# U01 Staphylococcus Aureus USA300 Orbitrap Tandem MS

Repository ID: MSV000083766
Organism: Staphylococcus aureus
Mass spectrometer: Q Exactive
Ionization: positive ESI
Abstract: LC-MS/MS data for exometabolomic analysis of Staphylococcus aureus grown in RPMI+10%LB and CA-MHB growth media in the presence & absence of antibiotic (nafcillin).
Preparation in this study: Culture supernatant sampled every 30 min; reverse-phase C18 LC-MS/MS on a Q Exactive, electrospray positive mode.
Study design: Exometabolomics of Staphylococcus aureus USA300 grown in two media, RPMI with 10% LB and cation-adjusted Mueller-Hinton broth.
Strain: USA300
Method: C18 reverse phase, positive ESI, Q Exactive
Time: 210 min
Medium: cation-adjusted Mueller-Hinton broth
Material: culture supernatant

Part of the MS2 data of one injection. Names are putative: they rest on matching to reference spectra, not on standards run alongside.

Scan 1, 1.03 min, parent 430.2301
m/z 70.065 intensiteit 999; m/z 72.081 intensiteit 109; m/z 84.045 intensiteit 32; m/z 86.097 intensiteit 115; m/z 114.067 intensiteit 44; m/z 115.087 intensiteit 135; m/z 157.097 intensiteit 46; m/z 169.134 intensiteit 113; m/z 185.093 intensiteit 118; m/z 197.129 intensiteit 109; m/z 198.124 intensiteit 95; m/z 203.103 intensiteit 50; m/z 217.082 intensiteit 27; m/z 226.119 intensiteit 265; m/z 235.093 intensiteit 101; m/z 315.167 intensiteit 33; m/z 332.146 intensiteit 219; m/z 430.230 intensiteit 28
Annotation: Ion C18H32N5O7+, likely [M+H]+ of C18H31N5O7; structure open.
Annotated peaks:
- m/z 70.065 C4H8N+
- m/z 72.081 C4H10N+
- m/z 86.097 C5H12N+
- m/z 114.067 C4H8N3O+
- m/z 115.087 C5H11N2O+
- m/z 157.097 C7H13N2O2+
- m/z 169.134 C9H17N2O+
- m/z 185.093 C8H13N2O3+
- m/z 197.129 C10H17N2O2+
- m/z 198.124 C9H16N3O2+
- m/z 203.103 C8H15N2O4+
- m/z 226.119 C10H16N3O3+
- m/z 235.093 C8H15N2O6+
- m/z 332.146 C13H22N3O7+
- m/z 430.230 precursor

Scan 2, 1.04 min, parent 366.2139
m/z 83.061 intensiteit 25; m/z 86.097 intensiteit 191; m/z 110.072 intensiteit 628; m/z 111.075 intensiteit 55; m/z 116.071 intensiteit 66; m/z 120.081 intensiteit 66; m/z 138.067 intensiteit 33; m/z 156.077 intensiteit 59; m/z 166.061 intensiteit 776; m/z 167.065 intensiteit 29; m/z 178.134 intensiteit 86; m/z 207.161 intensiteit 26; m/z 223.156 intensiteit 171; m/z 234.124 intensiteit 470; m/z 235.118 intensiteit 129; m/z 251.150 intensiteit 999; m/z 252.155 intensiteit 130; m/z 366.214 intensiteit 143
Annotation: Ion C17H28N5O4+, likely [M+H]+ of C17H27N5O4; structure open.
Structure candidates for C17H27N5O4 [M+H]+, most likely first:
- CC(C)CC(N)C(=O)NC(Cc1cnc[nH]1)C(=O)N1CCCC1C(=O)O 0.47
- CCC(C)C(N)C(=O)NC(Cc1cnc[nH]1)C(=O)N1CCCC1C(=O)O 0.11
- something else 0.42
Annotated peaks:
- m/z 86.097 C5H12N+
- m/z 110.072 C5H8N3+
- m/z 116.071 C5H10NO2+
- m/z 120.081 C8H10N+
- m/z 156.077 C6H10N3O2+
- m/z 166.061 C7H8N3O2+
- m/z 178.134 C10H16N3+
- m/z 223.156 C11H19N4O+
- m/z 234.124 C12H16N3O2+
- m/z 235.118 C11H15N4O2+
- m/z 251.150 C12H19N4O2+
- m/z 366.214 precursor

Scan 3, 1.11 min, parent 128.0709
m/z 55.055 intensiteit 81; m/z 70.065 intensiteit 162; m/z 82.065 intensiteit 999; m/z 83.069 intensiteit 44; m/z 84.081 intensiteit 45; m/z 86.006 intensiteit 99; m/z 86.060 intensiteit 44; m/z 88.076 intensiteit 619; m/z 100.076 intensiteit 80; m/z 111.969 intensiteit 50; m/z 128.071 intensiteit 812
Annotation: Ion C6H10NO2+, likely [M+H]+ of C6H9NO2; structure open.
Structure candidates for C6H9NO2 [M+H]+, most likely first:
- 2,3,4,5-tetrahydropyridine-2-carboxylic acid, O=C(O)C1CCCC=N1 0.10
- 4-methyl-2,3-dihydro-1H-pyrrole-2-carboxylic acid, CC1=CNC(C(=O)O)C1 0.06
- something else 0.84
Annotated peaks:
- m/z 55.055 C4H7+
- m/z 70.065 C4H8N+
- m/z 82.065 C5H8N+
- m/z 84.081 C5H10N+
- m/z 86.060 C4H8NO+
- m/z 100.076 C5H10NO+
- m/z 128.071 precursor

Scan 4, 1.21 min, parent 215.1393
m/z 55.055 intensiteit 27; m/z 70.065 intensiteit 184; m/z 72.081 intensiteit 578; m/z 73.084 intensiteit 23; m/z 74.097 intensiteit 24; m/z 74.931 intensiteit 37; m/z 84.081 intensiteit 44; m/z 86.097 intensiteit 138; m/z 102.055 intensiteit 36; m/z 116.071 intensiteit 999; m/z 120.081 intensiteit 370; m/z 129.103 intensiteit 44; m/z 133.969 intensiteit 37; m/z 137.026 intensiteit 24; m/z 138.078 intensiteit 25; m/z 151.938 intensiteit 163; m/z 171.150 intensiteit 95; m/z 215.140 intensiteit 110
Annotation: Composition C10H19N2O3+; not identified further. Likely class: Carboxylic acids and derivatives.
Annotated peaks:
- m/z 70.065 C4H8N+
- m/z 72.081 C4H10N+
- m/z 84.081 C5H10N+
- m/z 86.097 C5H12N+
- m/z 116.071 C5H10NO2+
- m/z 120.081 C8H10N+
- m/z 129.103 C6H13N2O+
- m/z 171.150 C9H19N2O+
- m/z 215.140 precursor

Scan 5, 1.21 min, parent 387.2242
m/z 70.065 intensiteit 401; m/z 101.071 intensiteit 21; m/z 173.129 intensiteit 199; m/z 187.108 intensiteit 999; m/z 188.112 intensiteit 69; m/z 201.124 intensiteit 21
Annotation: Ion C17H31N4O6+, likely [M+H]+ of C17H30N4O6; structure open.
Structure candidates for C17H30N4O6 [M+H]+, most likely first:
- CC(NC(=O)C1CCCN1C(=O)C(NC(=O)C(N)C(C)O)C(C)C)C(=O)O (in silico) 0.21
- something else 0.79
Annotated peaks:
- m/z 70.065 C4H8N+
- m/z 173.129 C8H17N2O2+
- m/z 187.108 C8H15N2O3+

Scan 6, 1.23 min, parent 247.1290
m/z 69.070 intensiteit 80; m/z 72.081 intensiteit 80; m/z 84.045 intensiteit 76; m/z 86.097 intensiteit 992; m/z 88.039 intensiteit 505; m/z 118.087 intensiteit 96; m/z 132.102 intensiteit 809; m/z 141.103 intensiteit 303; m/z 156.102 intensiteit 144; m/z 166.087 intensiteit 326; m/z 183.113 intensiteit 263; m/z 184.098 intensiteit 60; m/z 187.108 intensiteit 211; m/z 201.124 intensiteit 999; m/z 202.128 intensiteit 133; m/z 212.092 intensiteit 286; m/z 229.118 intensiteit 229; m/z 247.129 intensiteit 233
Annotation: Level 2: aspartylleucine | C10H18N2O5 | [M+H]+ | C(N)(CC(=O)O)C(=O)NC(CC(C)C)C(=O)O No standard was run, so an isomer is possible.
Annotated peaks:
- m/z 69.070 C5H9+
- m/z 72.081 C4H10N+
- m/z 84.045 C4H6NO+
- m/z 86.097 C5H12N+
- m/z 88.039 C3H6NO2+
- m/z 132.102 C6H14NO2+
- m/z 141.103 C7H13N2O+
- m/z 156.102 C8H14NO2+
- m/z 166.087 C9H12NO2+
- m/z 183.113 C9H15N2O2+
- m/z 184.098 C9H14NO3+
- m/z 187.108 C8H15N2O3+
- m/z 201.124 C9H17N2O3+
- m/z 212.092 C10H14NO4+
- m/z 229.118 C10H17N2O4+
- m/z 247.129 precursor

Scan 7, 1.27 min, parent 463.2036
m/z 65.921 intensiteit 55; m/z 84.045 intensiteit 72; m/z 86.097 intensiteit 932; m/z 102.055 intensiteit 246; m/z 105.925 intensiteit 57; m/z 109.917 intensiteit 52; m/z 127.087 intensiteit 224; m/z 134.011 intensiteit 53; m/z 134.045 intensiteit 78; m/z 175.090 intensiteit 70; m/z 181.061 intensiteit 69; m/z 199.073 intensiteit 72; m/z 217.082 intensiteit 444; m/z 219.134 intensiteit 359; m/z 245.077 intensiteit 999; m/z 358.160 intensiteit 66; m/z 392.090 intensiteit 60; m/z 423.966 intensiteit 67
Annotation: Ion C18H31N4O10+, likely [M+H]+ of C18H30N4O10; structure open. Likely class: Polypeptides.
Structure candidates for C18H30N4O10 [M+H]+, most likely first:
- CC(C)CC(NC(=O)C(CCC(=O)O)NC(=O)C(N)CC(=O)O)C(=O)NC(CO)C(=O)O (in silico) 0.06
- CCC(C)C(NC(=O)C(CCC(=O)O)NC(=O)C(N)CC(=O)O)C(=O)NC(CO)C(=O)O (in silico) 0.04
- something else 0.90
Annotated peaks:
- m/z 84.045 C4H6NO+
- m/z 86.097 C5H12N+
- m/z 102.055 C4H8NO2+
- m/z 127.087 C6H11N2O+
- m/z 134.045 C4H8NO4+
- m/z 181.061 C8H9N2O3+
- m/z 199.073 C8H11N2O4+
- m/z 217.082 C8H13N2O5+
- m/z 219.134 C9H19N2O4+
- m/z 245.077 C9H13N2O6+
- m/z 358.160 C15H24N3O7+

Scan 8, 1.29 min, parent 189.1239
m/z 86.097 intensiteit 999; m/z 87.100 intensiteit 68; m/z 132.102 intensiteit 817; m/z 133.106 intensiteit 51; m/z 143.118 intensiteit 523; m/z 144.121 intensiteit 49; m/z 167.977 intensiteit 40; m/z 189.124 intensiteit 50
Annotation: Ion C8H17N2O3+, likely [M+H]+ of C8H16N2O3; structure open. Likely class: Carboxylic acids and derivatives.
Structure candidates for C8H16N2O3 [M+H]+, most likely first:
- Gly-Ile, CCC(C)C(NC(=O)CN)C(=O)O 0.15
- Gly-Leu, CC(C)CC(NC(=O)CN)C(=O)O 0.12
- something else 0.73
Annotated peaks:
- m/z 86.097 C5H12N+
- m/z 132.102 C6H14NO2+
- m/z 143.118 C7H15N2O+
- m/z 189.124 precursor

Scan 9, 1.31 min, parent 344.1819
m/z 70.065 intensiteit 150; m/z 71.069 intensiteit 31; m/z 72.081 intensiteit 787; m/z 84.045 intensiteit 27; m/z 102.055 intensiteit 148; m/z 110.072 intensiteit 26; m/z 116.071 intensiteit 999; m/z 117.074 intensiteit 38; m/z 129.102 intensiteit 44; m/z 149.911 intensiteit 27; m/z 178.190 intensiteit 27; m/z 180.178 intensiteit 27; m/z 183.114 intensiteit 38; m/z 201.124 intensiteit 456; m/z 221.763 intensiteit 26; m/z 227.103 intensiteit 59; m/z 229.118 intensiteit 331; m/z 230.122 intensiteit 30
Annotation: Ion C15H26N3O6+, likely [M+H]+ of C15H25N3O6; structure open. Likely class: Carboxylic acids and derivatives.
Structure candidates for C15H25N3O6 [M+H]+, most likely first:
- Val-Glu-Pro, CC(C)C(N)C(=O)NC(CCC(=O)O)C(=O)N1CCCC1C(=O)O 0.38
- Glu-Val-Pro, CC(C)C(NC(=O)C(N)CCC(=O)O)C(=O)N1CCCC1C(=O)O 0.11
- something else 0.51
Annotated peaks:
- m/z 70.065 C4H8N+
- m/z 72.081 C4H10N+
- m/z 102.055 C4H8NO2+
- m/z 116.071 C5H10NO2+
- m/z 129.102 C6H13N2O+
- m/z 201.124 C9H17N2O3+
- m/z 227.103 C10H15N2O4+
- m/z 229.118 C10H17N2O4+

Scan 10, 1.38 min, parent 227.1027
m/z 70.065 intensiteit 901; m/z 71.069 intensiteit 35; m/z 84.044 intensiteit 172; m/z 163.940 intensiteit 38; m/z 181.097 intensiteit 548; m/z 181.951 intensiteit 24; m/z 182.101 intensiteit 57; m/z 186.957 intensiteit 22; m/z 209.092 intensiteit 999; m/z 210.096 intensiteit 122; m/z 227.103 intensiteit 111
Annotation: Composition C10H15N2O4+; not identified further. Likely class: Carboxylic acids and derivatives. Possibly formed in the source.
Annotated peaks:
- m/z 70.065 C4H8N+
- m/z 84.044 C4H6NO+
- m/z 181.097 C9H13N2O2+
- m/z 209.092 C10H13N2O3+
- m/z 227.103 precursor

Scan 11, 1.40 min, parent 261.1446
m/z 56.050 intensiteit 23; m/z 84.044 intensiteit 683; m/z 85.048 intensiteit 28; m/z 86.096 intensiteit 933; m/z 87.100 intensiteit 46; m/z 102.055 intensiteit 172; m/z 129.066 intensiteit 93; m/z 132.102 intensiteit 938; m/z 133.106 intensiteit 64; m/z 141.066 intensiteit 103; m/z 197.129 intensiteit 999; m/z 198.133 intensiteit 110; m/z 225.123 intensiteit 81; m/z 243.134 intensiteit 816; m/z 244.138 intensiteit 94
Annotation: Ion C11H21N2O5+, likely [M+H]+ of C11H20N2O5; structure open. Likely class: Carboxylic acids and derivatives.
Structure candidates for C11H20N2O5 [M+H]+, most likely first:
- glutamylisoleucine, CCC(C)C(NC(=O)C(N)CCC(=O)O)C(=O)O 0.43
- Glu-Leu, CC(C)CC(NC(=O)C(N)CCC(=O)O)C(=O)O 0.03
- gamma-Glu-Ile, CCC(C)C(NC(=O)CCC(N)C(=O)O)C(=O)O 0.03
- something else 0.51
Annotated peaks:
- m/z 84.044 C4H6NO+
- m/z 86.096 C5H12N+
- m/z 102.055 C4H8NO2+
- m/z 129.066 C5H9N2O2+
- m/z 132.102 C6H14NO2+
- m/z 141.066 C6H9N2O2+
- m/z 197.129 C10H17N2O2+
- m/z 225.123 C11H17N2O3+
- m/z 243.134 C11H19N2O4+

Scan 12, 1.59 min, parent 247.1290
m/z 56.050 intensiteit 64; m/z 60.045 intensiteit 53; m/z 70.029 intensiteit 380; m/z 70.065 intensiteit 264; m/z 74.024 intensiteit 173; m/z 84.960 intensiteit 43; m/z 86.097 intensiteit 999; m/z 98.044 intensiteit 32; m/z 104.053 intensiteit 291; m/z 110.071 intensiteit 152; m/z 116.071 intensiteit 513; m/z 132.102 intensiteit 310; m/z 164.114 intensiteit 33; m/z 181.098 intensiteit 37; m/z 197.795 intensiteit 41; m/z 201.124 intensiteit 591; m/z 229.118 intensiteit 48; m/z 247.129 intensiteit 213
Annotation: Ion C10H19N2O5+, likely [M+H]+ of C10H18N2O5; structure open.
Structure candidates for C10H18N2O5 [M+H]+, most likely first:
- beta-Aspartylleucine, CC(C)CC(NC(=O)CC(N)C(=O)O)C(=O)O 0.43
- Asp-Ile, CCC(C)C(NC(=O)C(N)CC(=O)O)C(=O)O 0.03
- something else 0.54
Annotated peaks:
- m/z 56.050 C3H6N+
- m/z 60.045 C2H6NO+
- m/z 70.029 C3H4NO+
- m/z 70.065 C4H8N+
- m/z 74.024 C2H4NO2+
- m/z 86.097 C5H12N+
- m/z 116.071 C5H10NO2+
- m/z 132.102 C6H14NO2+
- m/z 201.124 C9H17N2O3+
- m/z 229.118 C10H17N2O4+
- m/z 247.129 precursor

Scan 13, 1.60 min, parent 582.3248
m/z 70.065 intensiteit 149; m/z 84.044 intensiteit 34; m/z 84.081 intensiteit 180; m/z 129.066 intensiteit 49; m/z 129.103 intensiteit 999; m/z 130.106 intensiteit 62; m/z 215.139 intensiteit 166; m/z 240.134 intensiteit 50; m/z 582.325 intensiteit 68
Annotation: Composition C26H44N7O8+; not identified further.
Annotated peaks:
- m/z 70.065 C4H8N+
- m/z 84.081 C5H10N+
- m/z 129.066 C5H9N2O2+
- m/z 129.103 C6H13N2O+
- m/z 215.139 C10H19N2O3+
- m/z 240.134 C11H18N3O3+
- m/z 582.325 precursor

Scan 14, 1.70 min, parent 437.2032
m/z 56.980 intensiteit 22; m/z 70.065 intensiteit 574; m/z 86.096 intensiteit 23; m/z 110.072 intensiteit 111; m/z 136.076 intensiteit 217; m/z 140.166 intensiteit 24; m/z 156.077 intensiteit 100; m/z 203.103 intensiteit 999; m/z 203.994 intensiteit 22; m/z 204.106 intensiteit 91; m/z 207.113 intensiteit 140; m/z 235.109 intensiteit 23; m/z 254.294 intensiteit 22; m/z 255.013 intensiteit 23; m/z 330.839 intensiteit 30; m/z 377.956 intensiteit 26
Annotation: Ion C20H29N4O7+, likely [M+H]+ of C20H28N4O7; structure open. Likely class: Polypeptides.
Structure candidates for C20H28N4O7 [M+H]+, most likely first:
- CC(NC(=O)C(N)Cc1ccc(O)cc1)C(=O)N1CCCC1C(=O)NC(CO)C(=O)O (in silico) 0.10
- CC(N)C(=O)NC(Cc1ccc(O)cc1)C(=O)N1CCCC1C(=O)NC(CO)C(=O)O (in silico) 0.06
- something else 0.84
Annotated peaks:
- m/z 70.065 C4H8N+
- m/z 110.072 C5H8N3+
- m/z 136.076 C8H10NO+
- m/z 156.077 C6H10N3O2+
- m/z 203.103 C8H15N2O4+
- m/z 207.113 C11H15N2O2+

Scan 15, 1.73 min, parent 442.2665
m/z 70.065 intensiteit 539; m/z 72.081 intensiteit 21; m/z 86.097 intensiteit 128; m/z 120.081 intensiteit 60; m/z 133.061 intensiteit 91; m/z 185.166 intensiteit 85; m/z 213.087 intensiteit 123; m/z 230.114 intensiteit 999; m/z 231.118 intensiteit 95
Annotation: Ion C20H36N5O6+, likely [M+H]+ of C20H35N5O6; structure open.
Structure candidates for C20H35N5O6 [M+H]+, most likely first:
- CC(C)CC(N)C(=O)NC(C(=O)N1CCCC1C(=O)NC(CC(N)=O)C(=O)O)C(C)C (in silico) 0.07
- CCC(C)C(N)C(=O)NC(C(=O)N1CCCC1C(=O)NC(CC(N)=O)C(=O)O)C(C)C (in silico) 0.04
- something else 0.89
Annotated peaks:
- m/z 70.065 C4H8N+
- m/z 86.097 C5H12N+
- m/z 120.081 C8H10N+
- m/z 133.061 C4H9N2O3+
- m/z 185.166 C10H21N2O+
- m/z 213.087 C9H13N2O4+
- m/z 230.114 C9H16N3O4+

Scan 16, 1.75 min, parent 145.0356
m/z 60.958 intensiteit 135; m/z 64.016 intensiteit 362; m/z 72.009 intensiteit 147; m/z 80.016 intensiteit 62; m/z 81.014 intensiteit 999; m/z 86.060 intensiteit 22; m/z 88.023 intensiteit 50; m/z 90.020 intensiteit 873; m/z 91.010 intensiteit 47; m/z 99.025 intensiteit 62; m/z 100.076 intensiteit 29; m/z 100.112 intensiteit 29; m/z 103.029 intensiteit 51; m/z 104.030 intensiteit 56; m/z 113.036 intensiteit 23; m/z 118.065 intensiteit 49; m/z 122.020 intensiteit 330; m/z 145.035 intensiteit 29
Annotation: Not annotated.

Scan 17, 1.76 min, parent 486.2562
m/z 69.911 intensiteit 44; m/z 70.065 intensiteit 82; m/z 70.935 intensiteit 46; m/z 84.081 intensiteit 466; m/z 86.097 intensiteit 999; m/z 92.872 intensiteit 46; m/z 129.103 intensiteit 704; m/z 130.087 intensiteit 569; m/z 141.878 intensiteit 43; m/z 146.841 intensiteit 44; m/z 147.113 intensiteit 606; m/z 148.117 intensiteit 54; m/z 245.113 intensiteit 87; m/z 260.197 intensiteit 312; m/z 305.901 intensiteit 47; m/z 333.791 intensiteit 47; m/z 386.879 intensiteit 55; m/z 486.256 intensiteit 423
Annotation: Composition C21H36N5O8+; not identified further. Likely class: Polypeptides.
Structure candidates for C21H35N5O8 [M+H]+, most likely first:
- CC(C)CC(NC(=O)C(CC(=O)O)NC(=O)C1CCC(=O)N1)C(=O)NC(CCCCN)C(=O)O (in silico) 0.12
- CCC(C)C(NC(=O)C(CC(=O)O)NC(=O)C1CCC(=O)N1)C(=O)NC(CCCCN)C(=O)O (in silico) 0.03
- something else 0.85
Annotated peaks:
- m/z 70.065 C4H8N+
- m/z 84.081 C5H10N+
- m/z 86.097 C5H12N+
- m/z 129.103 C6H13N2O+
- m/z 130.087 C6H12NO2+
- m/z 147.113 C6H15N2O2+
- m/z 245.113 C10H17N2O5+
- m/z 260.197 C12H26N3O3+
- m/z 486.256 precursor

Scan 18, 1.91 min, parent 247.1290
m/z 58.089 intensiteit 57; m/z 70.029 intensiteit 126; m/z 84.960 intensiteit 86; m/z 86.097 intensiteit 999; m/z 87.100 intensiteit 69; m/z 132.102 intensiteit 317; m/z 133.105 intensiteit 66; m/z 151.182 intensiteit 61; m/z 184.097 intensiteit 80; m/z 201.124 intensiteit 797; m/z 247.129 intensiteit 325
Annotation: Ion C10H19N2O5+, likely [M+H]+ of C10H18N2O5; structure open.
Structure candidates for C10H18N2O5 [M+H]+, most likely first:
- beta-Aspartylleucine, CC(C)CC(NC(=O)CC(N)C(=O)O)C(=O)O 0.43
- Asp-Ile, CCC(C)C(NC(=O)C(N)CC(=O)O)C(=O)O 0.03
- something else 0.54
Annotated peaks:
- m/z 70.029 C3H4NO+
- m/z 86.097 C5H12N+
- m/z 132.102 C6H14NO2+
- m/z 184.097 C9H14NO3+
- m/z 201.124 C9H17N2O3+
- m/z 247.129 precursor

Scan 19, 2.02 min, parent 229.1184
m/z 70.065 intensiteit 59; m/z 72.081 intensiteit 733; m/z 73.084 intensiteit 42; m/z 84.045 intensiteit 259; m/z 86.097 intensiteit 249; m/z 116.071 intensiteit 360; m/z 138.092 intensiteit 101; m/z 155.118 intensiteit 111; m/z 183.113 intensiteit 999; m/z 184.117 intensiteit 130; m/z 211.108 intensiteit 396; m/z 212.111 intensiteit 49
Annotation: Ion C10H17N2O4+, likely [M+H]+ of C10H16N2O4; structure open. Likely class: Carboxylic acids and derivatives.
Structure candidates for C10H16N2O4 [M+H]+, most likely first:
- 3-(3,6-dioxo-5-propan-2-ylpiperazin-2-yl)propanoic acid, CC(C)C1NC(=O)C(CCC(=O)O)NC1=O 0.48
- Pyroglutamylvaline, CC(C)C(NC(=O)C1CCC(=O)N1)C(=O)O 0.08
- something else 0.44
Annotated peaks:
- m/z 70.065 C4H8N+
- m/z 72.081 C4H10N+
- m/z 84.045 C4H6NO+
- m/z 86.097 C5H12N+
- m/z 116.071 C5H10NO2+
- m/z 138.092 C8H12NO+
- m/z 155.118 C8H15N2O+
- m/z 183.113 C9H15N2O2+
- m/z 211.108 C10H15N2O3+

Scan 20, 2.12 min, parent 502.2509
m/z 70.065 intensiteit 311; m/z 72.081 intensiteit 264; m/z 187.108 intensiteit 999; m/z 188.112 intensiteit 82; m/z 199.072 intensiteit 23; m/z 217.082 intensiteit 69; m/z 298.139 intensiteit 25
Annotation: Composition C21H36N5O9+; not identified further.
Annotated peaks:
- m/z 70.065 C4H8N+
- m/z 72.081 C4H10N+
- m/z 187.108 C8H15N2O3+
- m/z 217.082 C8H13N2O5+

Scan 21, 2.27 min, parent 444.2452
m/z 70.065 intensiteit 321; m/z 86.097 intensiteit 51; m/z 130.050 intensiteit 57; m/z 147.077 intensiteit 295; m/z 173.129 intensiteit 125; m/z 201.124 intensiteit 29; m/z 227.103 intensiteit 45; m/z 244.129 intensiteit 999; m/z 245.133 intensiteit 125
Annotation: Ion C19H34N5O7+, likely [M+H]+ of C19H33N5O7; structure open.
Structure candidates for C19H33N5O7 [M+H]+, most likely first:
- CCC(C)C(NC(=O)C(N)CO)C(=O)N1CCCC1C(=O)NC(CCC(N)=O)C(=O)O (in silico) 0.13
- CC(C)CC(NC(=O)C(N)CO)C(=O)N1CCCC1C(=O)NC(CCC(N)=O)C(=O)O (in silico) 0.06
- something else 0.81
Annotated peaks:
- m/z 70.065 C4H8N+
- m/z 86.097 C5H12N+
- m/z 130.050 C5H8NO3+
- m/z 147.077 C5H11N2O3+
- m/z 173.129 C8H17N2O2+
- m/z 227.103 C10H15N2O4+
- m/z 244.129 C10H18N3O4+

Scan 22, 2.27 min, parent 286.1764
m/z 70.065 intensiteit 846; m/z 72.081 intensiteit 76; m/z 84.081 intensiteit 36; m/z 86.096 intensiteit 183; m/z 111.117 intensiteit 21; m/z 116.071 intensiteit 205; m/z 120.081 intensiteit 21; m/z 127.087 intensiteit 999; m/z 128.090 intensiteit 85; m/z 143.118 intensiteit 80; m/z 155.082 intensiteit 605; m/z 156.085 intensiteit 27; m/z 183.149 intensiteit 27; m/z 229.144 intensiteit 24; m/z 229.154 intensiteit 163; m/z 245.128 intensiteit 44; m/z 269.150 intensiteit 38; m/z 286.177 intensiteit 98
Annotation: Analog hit: diprotin A | CCC(C)C(N)C(=O)N1CCCC1C(=O)NC(C(=O)O)C(C)CC | [M+H]+ | delta -56.0626 | -C4H8. So [M+H]+ of C13H23N3O4. The link is tentative.
Annotated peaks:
- m/z 70.065 C4H8N+
- m/z 72.081 C4H10N+
- m/z 84.081 C5H10N+
- m/z 86.096 C5H12N+
- m/z 116.071 C5H10NO2+
- m/z 127.087 C6H11N2O+
- m/z 155.082 C7H11N2O2+
- m/z 183.149 C10H19N2O+
- m/z 229.154 C11H21N2O3+
- m/z 286.177 precursor

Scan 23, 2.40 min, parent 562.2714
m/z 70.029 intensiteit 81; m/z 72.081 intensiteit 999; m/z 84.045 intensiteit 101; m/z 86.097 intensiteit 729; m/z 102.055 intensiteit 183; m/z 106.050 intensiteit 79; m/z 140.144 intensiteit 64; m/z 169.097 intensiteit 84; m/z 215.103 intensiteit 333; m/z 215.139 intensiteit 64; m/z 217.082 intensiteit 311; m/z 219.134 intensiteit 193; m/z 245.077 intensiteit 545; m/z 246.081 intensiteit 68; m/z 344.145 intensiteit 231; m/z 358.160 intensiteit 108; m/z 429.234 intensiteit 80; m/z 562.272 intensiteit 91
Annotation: Ion C23H40N5O11+, likely [M+H]+ of C23H39N5O11; structure open.
Annotated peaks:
- m/z 70.029 C3H4NO+
- m/z 72.081 C4H10N+
- m/z 84.045 C4H6NO+
- m/z 86.097 C5H12N+
- m/z 102.055 C4H8NO2+
- m/z 106.050 C3H8NO3+
- m/z 140.144 C9H18N+
- m/z 169.097 C8H13N2O2+
- m/z 215.103 C9H15N2O4+
- m/z 215.139 C10H19N2O3+
- m/z 217.082 C8H13N2O5+
- m/z 219.134 C9H19N2O4+
- m/z 245.077 C9H13N2O6+
- m/z 344.145 C14H22N3O7+
- m/z 358.160 C15H24N3O7+
- m/z 562.272 precursor

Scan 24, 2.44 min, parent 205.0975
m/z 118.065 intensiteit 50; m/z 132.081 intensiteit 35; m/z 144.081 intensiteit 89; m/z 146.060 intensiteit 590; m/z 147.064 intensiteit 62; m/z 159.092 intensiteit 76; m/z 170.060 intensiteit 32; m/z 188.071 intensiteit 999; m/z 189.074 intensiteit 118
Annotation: Putatively Tryptophan (C11H12N2O2, [M+H]+): NC(Cc1c[nH]c2ccccc12)C(=O)O Could also be O=C(O)CNCc1c[nH]c2ccccc12. (Organoheterocyclic compounds > Indoles and derivatives).
Annotated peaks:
- m/z 118.065 C8H8N+
- m/z 132.081 C9H10N+
- m/z 144.081 C10H10N+
- m/z 146.060 C9H8NO+
- m/z 159.092 C10H11N2+
- m/z 170.060 C11H8NO+
- m/z 188.071 C11H10NO2+

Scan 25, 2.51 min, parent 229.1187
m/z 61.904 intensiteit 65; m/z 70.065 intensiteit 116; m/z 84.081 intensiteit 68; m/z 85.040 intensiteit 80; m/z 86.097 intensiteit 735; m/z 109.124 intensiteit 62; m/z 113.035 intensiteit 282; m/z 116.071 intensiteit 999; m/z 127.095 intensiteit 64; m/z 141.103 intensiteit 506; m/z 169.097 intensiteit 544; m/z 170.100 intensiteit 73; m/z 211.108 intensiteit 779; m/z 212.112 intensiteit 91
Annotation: Composition C10H17N2O4+; not identified further. Likely class: Carboxylic acids and derivatives.
Annotated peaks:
- m/z 70.065 C4H8N+
- m/z 84.081 C5H10N+
- m/z 85.040 C3H5N2O+
- m/z 86.097 C5H12N+
- m/z 113.035 C4H5N2O2+
- m/z 116.071 C5H10NO2+
- m/z 141.103 C7H13N2O+
- m/z 169.097 C8H13N2O2+
- m/z 211.108 C10H15N2O3+

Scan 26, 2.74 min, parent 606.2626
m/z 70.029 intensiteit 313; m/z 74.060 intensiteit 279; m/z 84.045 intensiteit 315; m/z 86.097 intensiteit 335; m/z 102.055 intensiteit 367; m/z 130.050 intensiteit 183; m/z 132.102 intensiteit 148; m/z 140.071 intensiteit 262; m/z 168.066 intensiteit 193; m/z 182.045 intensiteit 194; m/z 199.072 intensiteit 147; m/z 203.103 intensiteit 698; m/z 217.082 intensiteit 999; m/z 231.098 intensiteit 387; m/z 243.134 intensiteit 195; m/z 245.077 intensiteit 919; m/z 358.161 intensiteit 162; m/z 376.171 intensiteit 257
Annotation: Ion C24H40N5O13+, likely [M+H]+ of C24H39N5O13; structure open.
Annotated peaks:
- m/z 70.029 C3H4NO+
- m/z 74.060 C3H8NO+
- m/z 84.045 C4H6NO+
- m/z 86.097 C5H12N+
- m/z 102.055 C4H8NO2+
- m/z 130.050 C5H8NO3+
- m/z 132.102 C6H14NO2+
- m/z 140.071 C7H10NO2+
- m/z 168.066 C8H10NO3+
- m/z 182.045 C8H8NO4+
- m/z 199.072 C8H11N2O4+
- m/z 203.103 C8H15N2O4+
- m/z 217.082 C8H13N2O5+
- m/z 231.098 C9H15N2O5+
- m/z 243.134 C11H19N2O4+
- m/z 245.077 C9H13N2O6+
- m/z 358.161 C15H24N3O7+
- m/z 376.171 C15H26N3O8+

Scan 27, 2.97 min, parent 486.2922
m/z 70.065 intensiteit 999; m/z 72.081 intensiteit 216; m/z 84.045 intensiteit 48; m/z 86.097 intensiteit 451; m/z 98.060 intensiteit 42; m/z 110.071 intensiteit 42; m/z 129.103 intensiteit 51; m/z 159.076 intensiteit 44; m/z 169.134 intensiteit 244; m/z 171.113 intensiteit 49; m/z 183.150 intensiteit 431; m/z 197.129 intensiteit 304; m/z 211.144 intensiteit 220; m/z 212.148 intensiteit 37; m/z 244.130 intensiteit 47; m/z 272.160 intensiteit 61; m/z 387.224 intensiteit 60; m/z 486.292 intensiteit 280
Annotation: Ion C22H40N5O7+, likely [M+H]+ of C22H39N5O7; structure open. Likely class: Polypeptides.
Structure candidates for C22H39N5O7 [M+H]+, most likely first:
- CC(C)CC(NC(=O)C1CCCN1C(=O)C(N)C(C)C)C(=O)NCC(=O)NC(C(=O)O)C(C)O (in silico) 0.12
- something else 0.88
Annotated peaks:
- m/z 70.065 C4H8N+
- m/z 72.081 C4H10N+
- m/z 84.045 C4H6NO+
- m/z 86.097 C5H12N+
- m/z 98.060 C5H8NO+
- m/z 110.071 C5H8N3+
- m/z 129.103 C6H13N2O+
- m/z 159.076 C6H11N2O3+
- m/z 169.134 C9H17N2O+
- m/z 171.113 C8H15N2O2+
- m/z 183.150 C10H19N2O+
- m/z 197.129 C10H17N2O2+
- m/z 211.144 C11H19N2O2+
- m/z 244.130 C10H18N3O4+
- m/z 272.160 C12H22N3O4+
- m/z 387.224 C17H31N4O6+
- m/z 486.292 precursor

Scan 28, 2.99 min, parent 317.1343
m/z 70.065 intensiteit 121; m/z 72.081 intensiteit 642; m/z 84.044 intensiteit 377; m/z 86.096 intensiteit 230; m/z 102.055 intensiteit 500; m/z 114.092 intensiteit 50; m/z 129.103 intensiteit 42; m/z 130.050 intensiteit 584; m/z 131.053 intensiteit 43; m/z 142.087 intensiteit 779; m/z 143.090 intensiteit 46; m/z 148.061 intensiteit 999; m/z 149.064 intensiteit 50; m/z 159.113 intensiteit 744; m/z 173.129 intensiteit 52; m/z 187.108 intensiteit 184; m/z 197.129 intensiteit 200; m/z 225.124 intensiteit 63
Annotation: Ion C13H21N2O7+, likely [M+H]+ of C13H20N2O7; structure open. Likely class: Carboxylic acids and derivatives.
Structure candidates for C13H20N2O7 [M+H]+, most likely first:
- CC(=O)C(=O)NC(C(=O)NC(CCC(=O)O)C(=O)O)C(C)C (in silico) 0.12
- something else 0.88
Annotated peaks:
- m/z 70.065 C4H8N+
- m/z 72.081 C4H10N+
- m/z 84.044 C4H6NO+
- m/z 86.096 C5H12N+
- m/z 102.055 C4H8NO2+
- m/z 114.092 C6H12NO+
- m/z 129.103 C6H13N2O+
- m/z 130.050 C5H8NO3+
- m/z 142.087 C7H12NO2+
- m/z 148.061 C5H10NO4+
- m/z 159.113 C7H15N2O2+
- m/z 173.129 C8H17N2O2+
- m/z 187.108 C8H15N2O3+
- m/z 197.129 C10H17N2O2+
- m/z 225.124 C11H17N2O3+

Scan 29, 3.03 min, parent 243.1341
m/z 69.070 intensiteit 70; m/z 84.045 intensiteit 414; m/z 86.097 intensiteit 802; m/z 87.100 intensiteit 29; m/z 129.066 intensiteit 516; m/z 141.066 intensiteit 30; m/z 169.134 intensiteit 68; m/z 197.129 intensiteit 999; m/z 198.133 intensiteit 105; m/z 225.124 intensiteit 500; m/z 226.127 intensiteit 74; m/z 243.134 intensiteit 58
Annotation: Ion C11H19N2O4+, likely [M+H]+ of C11H18N2O4; structure open. Likely class: Carboxylic acids and derivatives.
Structure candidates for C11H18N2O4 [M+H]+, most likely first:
- 3-(5-butan-2-yl-3,6-dioxopiperazin-2-yl)propanoic acid, CCC(C)C1NC(=O)C(CCC(=O)O)NC1=O 0.07
- PyroglutamylIsoleucine, CCC(C)C(NC(=O)C1CCC(=O)N1)C(=O)O 0.06
- Pyroglutamylleucine, CC(C)CC(NC(=O)C1CCC(=O)N1)C(=O)O 0.05
- something else 0.82
Annotated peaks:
- m/z 69.070 C5H9+
- m/z 84.045 C4H6NO+
- m/z 86.097 C5H12N+
- m/z 129.066 C5H9N2O2+
- m/z 169.134 C9H17N2O+
- m/z 197.129 C10H17N2O2+
- m/z 225.124 C11H17N2O3+
- m/z 243.134 precursor
